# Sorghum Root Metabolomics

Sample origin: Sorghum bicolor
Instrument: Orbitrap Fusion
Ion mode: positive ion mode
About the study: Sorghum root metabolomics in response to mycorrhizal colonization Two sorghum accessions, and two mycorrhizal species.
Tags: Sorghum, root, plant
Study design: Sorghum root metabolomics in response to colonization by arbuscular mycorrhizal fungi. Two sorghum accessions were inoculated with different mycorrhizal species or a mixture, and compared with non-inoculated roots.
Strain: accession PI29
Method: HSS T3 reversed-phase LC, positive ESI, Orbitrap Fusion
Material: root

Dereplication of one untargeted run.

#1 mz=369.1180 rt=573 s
# large, 30-100%
175.0386 [C10H7O3+ (loss of C7H14O6)] / 207.0648 [C11H11O4+ (loss of C6H10O5)]
# medium, 5-30%
81.0332 [C5H5O+] / 119.0485 [C8H7O+] / 147.0437 [C9H7O2+] / 219.0276 [C11H7O5+ (loss of C6H14O4)]
# small, 0-5%
93.8990
Interpretation: The ion is C17H21O9+. Likely class: Cinnamic acids and derivatives.

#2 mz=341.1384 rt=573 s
# large, 30-100%
137.0593 [C8H9O2+] / 175.0749 [C11H11O2+ (loss of C9H10O3)] / 251.1067 [C17H15O2+ (loss of C3H6O3)]
# medium, 5-30%
129.0694 [C10H9+] / 157.0646 [C11H9O+ (loss of C9H12O4)] / 161.0592 [C10H9O2+ (loss of C10H12O3)] / 167.0699 [C9H11O3+ (loss of C11H10O2)] / 187.0751 [C12H11O2+ (loss of C8H10O3)] / 189.0907 [C12H13O2+ (loss of C8H8O3)] / 191.0854 [C15H11+ (loss of C5H10O5)] / 199.0750 [C13H11O2+ (loss of C7H10O3)] / 203.0848 [C16H11+ (loss of C4H10O5)] / 219.0801 [C16H11O+ (loss of C4H10O4)] / 220.0881 / 231.0804 [C17H11O+ (loss of C3H10O4)] / 247.0751 [C17H11O2+ (loss of C3H10O3)] / 248.0832 [C17H12O2+•] / 259.0755 [C18H11O2+ (loss of C2H10O3)] / 260.0832 / 263.1065 [C18H15O2+ (loss of C2H6O3)] / 265.0858 [C17H13O3+ (loss of C3H8O2)] / 270.0883 / 276.0782 / 277.0863 / 279.1018 / 291.1017 / 293.0811 / 296.1040 [C18H16O4+•]
Interpretation: The ion is C20H21O5+.
Ranked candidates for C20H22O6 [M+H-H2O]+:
Dehydrodiconiferyl alcohol, COc1cc(C2Oc3c(OC)cc(C=CCO)cc3C2CO)ccc1O 0.09
COc1cc(C2Oc3cc(C=CCO)cc(OC)c3C2CO)ccc1O 0.03
something else 0.88

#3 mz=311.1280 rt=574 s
# large, 30-100%
137.0592 [C8H9O2+ (loss of C11H10O2)] / 191.0852 [C15H11+ (loss of C4H8O4)] / 219.0801 [C16H11O+ (loss of C3H8O3)] / 247.0750 [C17H11O2+ (loss of C2H8O2)] / 251.1065 [C17H15O2+ (loss of C2H4O2)]
# medium, 5-30%
93.0691 [C7H9+] / 107.0486 [C7H7O+] / 121.0643 [C8H9O+ (loss of C11H10O3)] / 149.0597 [C9H9O2+ (loss of C10H10O2)] / 155.0485 [C11H7O+ (loss of C8H12O3)] / 159.0799 [C11H11O+ (loss of C8H8O3)] / 161.0595 [C10H9O2+ (loss of C9H10O2)] / 187.0749 [C12H11O2+ (loss of C7H8O2)] / 190.0771 / 218.0719 [C16H10O+•] / 220.0877 / 233.0948 [C17H13O+ (loss of C2H6O3)] / 235.0765 / 236.0827 [C16H12O2+•] / 248.0826 / 253.0864 / 261.0893 [C18H13O2+ (loss of CH6O2)] / 264.0783 / 279.1019 / 281.0808 [C17H13O4+ (loss of C2H6)] / 283.0958 [C17H15O4+ (loss of C2H4)] / 296.1040 [C18H16O4+•] / 311.1283 [C19H19O4+ precursor]
Interpretation: The ion is C19H19O4+.

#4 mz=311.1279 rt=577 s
# large, 30-100%
137.0596 [C8H9O2+ (loss of C11H10O2)] / 233.0961 [C17H13O+ (loss of C2H6O3)]
# medium, 5-30%
122.0361 / 129.0698 [C10H9+ (loss of C9H10O4)] / 131.0491 [C9H7O+ (loss of C10H12O3)] / 145.0647 [C10H9O+ (loss of C9H10O3)] / 157.0648 [C11H9O+ (loss of C8H10O3)] / 161.0596 [C10H9O2+ (loss of C9H10O2)] / 162.0676 / 169.0647 [C12H9O+ (loss of C7H10O3)] / 190.0776 [C15H10+•] / 191.0856 [C15H11+ (loss of C4H8O4)] / 203.0855 [C16H11+ (loss of C3H8O4)] / 205.1011 [C16H13+ (loss of C3H6O4)] / 215.0856 [C17H11+ (loss of C2H8O4)] / 218.0726 [C16H10O+•] / 219.0803 [C16H11O+ (loss of C3H8O3)] / 221.0960 [C16H13O+ (loss of C3H6O3)] / 231.0806 [C17H11O+ (loss of C2H8O3)] / 232.0882 / 243.0811 / 249.0909 [C17H13O2+ (loss of C2H6O2)] / 251.1068 [C17H15O2+ (loss of C2H4O2)] / 261.0910 [C18H13O2+ (loss of CH6O2)]
# small, 0-5%
121.0647 [C8H9O+ (loss of C11H10O3)] / 147.0441 [C9H7O2+ (loss of C10H12O2)] / 250.0986 / 260.0831
Interpretation: The ion is C19H19O4+.

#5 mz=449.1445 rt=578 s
# large, 30-100%
177.0544 [C10H9O3+] / 195.0285 [C9H7O5+] / 219.0287 [C11H7O5+] / 245.0442 [C13H9O5+] / 263.0549 [C13H11O6+ (loss of C9H14O4)] / 303.0858 [C16H15O6+ (loss of C6H10O4)]
# medium, 5-30%
85.0281 [C4H5O2+] / 135.0440 [C8H7O2+] / 153.0176 [C7H5O4+] / 165.0185 [C8H5O4+] / 183.0280 [C8H7O5+] / 191.0338 [C10H7O4+] / 203.0334 [C11H7O4+] / 217.0490 [C12H9O4+] / 221.0445 [C11H9O5+] / 223.0602 [C11H11O5+] / 281.0675 / 315.0855 [C17H15O6+ (loss of C5H10O4)] / 327.0855 [C18H15O6+ (loss of C4H10O4)] / 395.1134
# small, 0-5%
134.9616 / 143.1170 / 167.8505
Interpretation: C22H25O10+; most likely C22H24O10 as [M+H]+. No structure assigned. Likely class: Flavonoids.

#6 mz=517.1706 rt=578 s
# large, 30-100%
201.0543 [C12H9O3+] / 269.0809 [C16H13O4+]
# medium, 5-30%
109.0280 [C6H5O2+] / 137.0590 [C8H9O2+] / 175.0386 [C10H7O3+] / 177.0537 [C10H9O3+] / 201.0340 / 202.0599 / 251.0709 / 265.0858 [C17H13O3+] / 277.0854 [C18H13O3+] / 293.0804 [C18H13O4+] / 305.0818 / 307.0969 / 325.1078 / 337.1070 / 355.1159 [C20H19O6+ (loss of C6H10O5)]
# small, 0-5%
127.0384 / 147.0434 [C9H7O2+] / 161.0599 / 168.1134 / 249.0927 / 290.0602 / 297.1128 / 322.0855 / 499.1642
Interpretation: The ion is C26H29O11+.

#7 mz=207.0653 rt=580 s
# large, 30-100%
91.0537 [C7H7+ benzyl/tropylium] / 119.0486 [C8H7O+ (loss of C3H4O3)] / 147.0437 [C9H7O2+ coumaroyl acylium] / 149.0229 [C8H5O3+ (loss of C3H6O)] / 192.0412 [C10H8O4+•]
# medium, 5-30%
89.0385 [C7H5+ (loss of C4H6O4)] / 103.0534 [C8H7+ (loss of C3H4O4)] / 105.0693 / 118.0411 [C8H6O+•] / 118.8844 / 132.0198 / 135.0433 [C8H7O2+ (loss of C3H4O2)] / 136.0516 [C8H8O2+•] / 146.0359 [C9H6O2+•] / 157.0396 / 161.0592 / 163.0392 [C9H7O3+ caffeoyl acylium] / 164.0465 [C9H8O3+•] / 174.0305 [C10H6O3+•] / 175.0384 [C10H7O3+ (loss of CH4O)] / 177.0179 [C9H5O4+ (loss of C2H6)] / 179.0698 [C10H11O3+ (loss of CO)]
Interpretation: Putatively Sinapic acid (C11H12O5, [M+H-H2O]+): COc1cc(C=CC(=O)O)cc(OC)c1O. Compound class: Cinnamic acids and derivatives.

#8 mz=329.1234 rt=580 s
# large, 30-100%
93.0694 [C7H9+] / 121.0643 [C8H9O+] / 125.0592 [C7H9O2+] / 149.0593 [C9H9O2+ (loss of C6H12O6)]
# medium, 5-30%
81.0695 [C6H9+] / 85.0279 [C4H5O2+] / 91.0538 [C7H7+] / 97.0642 [C6H9O+] / 107.0489 [C7H7O+] / 127.0388 [C6H7O3+]
# small, 0-5%
81.0332 [C5H5O+] / 95.0486 [C6H7O+] / 95.0848 / 109.0277 [C6H5O2+]
Interpretation: The ion is C15H21O8+. Likely class: Prenol lipids.
Ranked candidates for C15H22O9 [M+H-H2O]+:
aucubin, OCC1=CC(O)C2C=COC(OC3OC(CO)C(O)C(O)C3O)C12 0.49
something else 0.51

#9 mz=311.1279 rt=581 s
# large, 30-100%
137.0593 [C8H9O2+ (loss of C11H10O2)] / 191.0852 [C15H11+ (loss of C4H8O4)] / 219.0801 [C16H11O+ (loss of C3H8O3)] / 247.0751 [C17H11O2+ (loss of C2H8O2)] / 251.1066 [C17H15O2+ (loss of C2H4O2)]
# medium, 5-30%
155.0487 [C11H7O+ (loss of C8H12O3)] / 159.0800 [C11H11O+ (loss of C8H8O3)] / 161.0594 [C10H9O2+ (loss of C9H10O2)] / 187.0751 [C12H11O2+ (loss of C7H8O2)] / 190.0775 / 218.0724 [C16H10O+•] / 220.0880 / 233.0956 [C17H13O+ (loss of C2H6O3)] / 235.0751 [C16H11O2+ (loss of C3H8O2)] / 236.0830 [C16H12O2+•] / 248.0829 / 253.0859 [C16H13O3+ (loss of C3H6O)] / 261.0910 [C18H13O2+ (loss of CH6O2)] / 264.0780 [C17H12O3+•] / 265.0860 [C17H13O3+ (loss of C2H6O)] / 279.1016 [C18H15O3+ (loss of CH4O)] / 280.1090 / 281.0808 [C17H13O4+ (loss of C2H6)] / 296.1043 [C18H16O4+•] / 311.1278 [C19H19O4+ precursor]
# small, 0-5%
105.0693 [C8H9+] / 133.0642 [C9H9O+ (loss of C10H10O3)] / 208.0882
Interpretation: The ion is C19H19O4+.

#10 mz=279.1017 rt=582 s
# large, 30-100%
191.0851 [C15H11+ (loss of C3H4O3)] / 219.0801 [C16H11O+ (loss of C2H4O2)] / 251.1065 [C17H15O2+ (loss of CO)]
# medium, 5-30%
157.8906 / 190.0771 [C15H10+•] / 218.0724 [C16H10O+•] / 220.0882 / 233.1173 / 236.0820 [C16H12O2+•] / 247.0751 [C17H11O2+ (loss of CH4O)] / 264.0765 [C17H12O3+•]
# small, 0-5%
152.9008
Interpretation: The ion is C18H15O3+.

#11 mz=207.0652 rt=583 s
# large, 30-100%
91.0538 [C7H7+ benzyl/tropylium] / 119.0487 [C8H7O+ (loss of C3H4O3)] / 147.0438 [C9H7O2+ coumaroyl acylium] / 149.0230 [C8H5O3+ (loss of C3H6O)]
# medium, 5-30%
107.0487 [C7H7O+ (loss of C4H4O3)] / 118.0408 [C8H6O+•] / 132.0203 / 135.0436 [C8H7O2+ (loss of C3H4O2)] / 136.0515 / 145.0281 [C9H5O2+ (loss of C2H6O2)] / 146.0358 [C9H6O2+•] / 157.0393 / 163.0385 [C9H7O3+ caffeoyl acylium] / 164.0463 [C9H8O3+•] / 174.0308 [C10H6O3+•] / 175.0390 [C10H7O3+ (loss of CH4O)] / 179.0696 [C10H11O3+ (loss of CO)] / 192.0414 [C10H8O4+•] / 207.0645 [C11H11O4+ precursor]
# small, 0-5%
89.0381 [C7H5+ (loss of C4H6O4)] / 95.0480 / 101.1129 / 104.0253 / 105.0687 / 119.0849 / 134.0361
Interpretation: Neutral formula C11H12O5 ([M+H-H2O]+); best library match Sinapic acid, SMILES COc1cc(C=CC(=O)O)cc(OC)c1O. Compound class: Phenylpropanoids and polyketides > Cinnamic acids and derivatives.

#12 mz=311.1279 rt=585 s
# large, 30-100%
137.0593 [C8H9O2+ (loss of C11H10O2)] / 191.0852 [C15H11+ (loss of C4H8O4)] / 219.0802 [C16H11O+ (loss of C3H8O3)] / 251.1066 [C17H15O2+ (loss of C2H4O2)]
# medium, 5-30%
93.0694 [C7H9+] / 121.0646 [C8H9O+ (loss of C11H10O3)] / 133.0643 [C9H9O+ (loss of C10H10O3)] / 149.0593 [C9H9O2+ (loss of C10H10O2)] / 155.0484 [C11H7O+ (loss of C8H12O3)] / 159.0800 [C11H11O+ (loss of C8H8O3)] / 161.0587 [C10H9O2+ (loss of C9H10O2)] / 163.0383 [C9H7O3+ (loss of C10H12O)] / 187.0753 [C12H11O2+ (loss of C7H8O2)] / 190.0771 / 208.0879 / 218.0724 [C16H10O+•] / 220.0882 / 235.0741 [C16H11O2+ (loss of C3H8O2)] / 236.0830 [C16H12O2+•] / 237.0918 / 247.0751 [C17H11O2+ (loss of C2H8O2)] / 261.0905 [C18H13O2+ (loss of CH6O2)] / 264.0779 [C17H12O3+•] / 265.0872 / 279.1016 [C18H15O3+ (loss of CH4O)] / 281.0808 [C17H13O4+ (loss of C2H6)] / 296.1045 / 311.1274 [C19H19O4+ precursor]
Interpretation: The ion is C19H19O4+.

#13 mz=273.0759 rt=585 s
# large, 30-100%
137.0230 [C7H5O3+ (loss of C8H8O2)] / 195.0287 [C9H7O5+ (loss of C6H6)]
# medium, 5-30%
105.0330 [C7H5O+ (loss of C8H8O4)]
# small, 0-5%
273.0747 [C15H13O5+ precursor]
Interpretation: C15H13O5+; most likely C15H12O5 as [M+H]+. No structure assigned. Likely class: Benzene and substituted derivatives.
Ranked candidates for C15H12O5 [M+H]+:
2-(4-benzoyl-3-hydroxyphenoxy)acetic acid, O=C(O)COc1ccc(C(=O)c2ccccc2)c(O)c1 (in silico) 0.18
1-(2-benzoyl-3,5-dihydroxyphenyl)-2-hydroxyethanone, O=C(CO)c1cc(O)cc(O)c1C(=O)c1ccccc1 0.11
something else 0.71

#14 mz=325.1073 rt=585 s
# large, 30-100%
133.0279 [C8H5O2+ (loss of C11H12O3)] / 137.0593 [C8H9O2+ (loss of C11H8O3)] / 201.0542 [C12H9O3+ (loss of C7H8O2)] / 205.0643 [C15H9O+ (loss of C4H8O4)] / 233.0592 [C16H9O2+ (loss of C3H8O3)] / 250.0619 [C16H10O3+•] / 265.0856 [C17H13O3+ (loss of C2H4O2)] / 292.0728 [C18H12O4+•]
# medium, 5-30%
91.0538 [C7H7+] / 119.0486 [C8H7O+] / 147.0436 [C9H7O2+ (loss of C10H10O3)] / 149.0592 [C9H9O2+ (loss of C10H8O3)] / 150.0670 [C9H10O2+•] / 173.0591 [C11H9O2+ (loss of C8H8O3)] / 175.0387 [C10H7O3+ (loss of C9H10O2)] / 186.0296 [C11H6O3+•] / 219.0793 [C16H11O+ (loss of C3H6O4)] / 222.0674 [C15H10O2+•] / 234.0676 [C16H10O2+•] / 237.0909 [C16H13O2+ (loss of C3H4O3)] / 247.0749 [C17H11O2+ (loss of C2H6O3)] / 249.0537 [C16H9O3+ (loss of C3H8O2)] / 264.0768 [C17H12O3+•] / 275.0693 [C18H11O3+ (loss of CH6O2)] / 278.0566 [C17H10O4+•] / 282.0862 / 293.0809 / 307.0952 [C19H15O4+ (loss of H2O)]
Interpretation: The ion is C19H17O5+.

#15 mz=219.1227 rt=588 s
# large, 30-100%
113.0593 [C6H9O2+ (loss of C4H10O3)]
# medium, 5-30%
129.0693 [C10H9+ (loss of H10O5)] / 131.0851 / 145.0649 / 158.0727 / 160.0514 / 173.0592 / 174.0674 / 201.0545
# small, 0-5%
91.0543 / 141.0695 / 145.1007 / 157.0639 / 169.0650 / 177.0896 / 186.0683 / 189.0903 / 201.0901 / 203.1423
Interpretation: C10H19O5+; most likely C10H18O5 as [M+H]+. No structure assigned.
Ranked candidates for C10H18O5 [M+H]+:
2-[2-(2-hydroxyethoxy)ethoxy]ethyl 2-methylprop-2-enoate, C=C(C)C(=O)OCCOCCOCCO 0.09
O=C(OCCOCCOCCO)C1CC1 (in silico) 0.05
something else 0.86

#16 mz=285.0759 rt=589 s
# large, 30-100%
285.0755 [C16H13O5+ precursor]
# medium, 5-30%
242.0570 [C14H10O4+•] / 270.0522 [C15H10O5+•]
# small, 0-5%
193.0654 / 221.0597 [C15H9O2+ (loss of CH2O2 + H2O)] / 225.0907 / 253.0859 / 267.0638
Interpretation: The ion is C16H13O5+.

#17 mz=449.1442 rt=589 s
# large, 30-100%
121.0279 [C7H5O2+] / 287.0909 [C16H15O5+ (loss of C6H10O5)]
# medium, 5-30%
147.0439 [C9H7O2+] / 153.0540 [C8H9O3+] / 285.0754 [C16H13O5+ (loss of C6H12O5)] / 287.0544 [C15H11O6+ (loss of C7H14O4)]
# small, 0-5%
121.0644 / 174.1003 / 286.0783 / 297.0775 / 420.2146
Interpretation: C22H25O10+; most likely C22H24O10 as [M+H]+. No structure assigned.

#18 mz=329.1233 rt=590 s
# large, 30-100%
93.0694 [C7H9+] / 121.0642 [C8H9O+] / 125.0592 [C7H9O2+] / 149.0592 [C9H9O2+ (loss of C6H12O6)]
# medium, 5-30%
81.0330 [C5H5O+] / 81.0694 [C6H9+] / 85.0279 [C4H5O2+] / 95.0487 [C6H7O+] / 97.0642 [C6H9O+] / 107.0486 [C7H7O+] / 127.0384 [C6H7O3+]
# small, 0-5%
91.0538 [C7H7+] / 97.0278 [C5H5O2+]
Interpretation: The ion is C15H21O8+. Likely class: Prenol lipids.
Ranked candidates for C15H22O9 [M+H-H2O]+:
aucubin, OCC1=CC(O)C2C=COC(OC3OC(CO)C(O)C(O)C3O)C12 0.49
something else 0.51

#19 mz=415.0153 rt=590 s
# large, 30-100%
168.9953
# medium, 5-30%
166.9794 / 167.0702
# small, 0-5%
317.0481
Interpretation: Unassigned.

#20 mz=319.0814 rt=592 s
# large, 30-100%
153.0178 [C7H5O4+ (loss of C9H10O3)]
# medium, 5-30%
151.0382 [C8H7O3+ (loss of C8H8O4)] / 153.0543 [C8H9O3+ (loss of C8H6O4)] / 165.0175 [C8H5O4+ (loss of C8H10O3)] / 193.0131 [C9H5O5+ (loss of C7H10O2)] / 255.2101 / 273.1494
Interpretation: C16H15O7+; most likely C16H14O7 as [M+H]+. No structure assigned.
Ranked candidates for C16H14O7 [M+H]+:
COC1(c2ccc(O)c(O)c2)CC(=O)c2c(O)cc(O)cc2O1 (in silico) 0.10
COC1(O)C=CC(=C2CC(=O)c3c(O)cc(O)cc3O2)C=C1O 0.05
COC1(c2ccc(O)cc2)Oc2cc(O)cc(O)c2C(=O)C1O (in silico) 0.04
something else 0.81
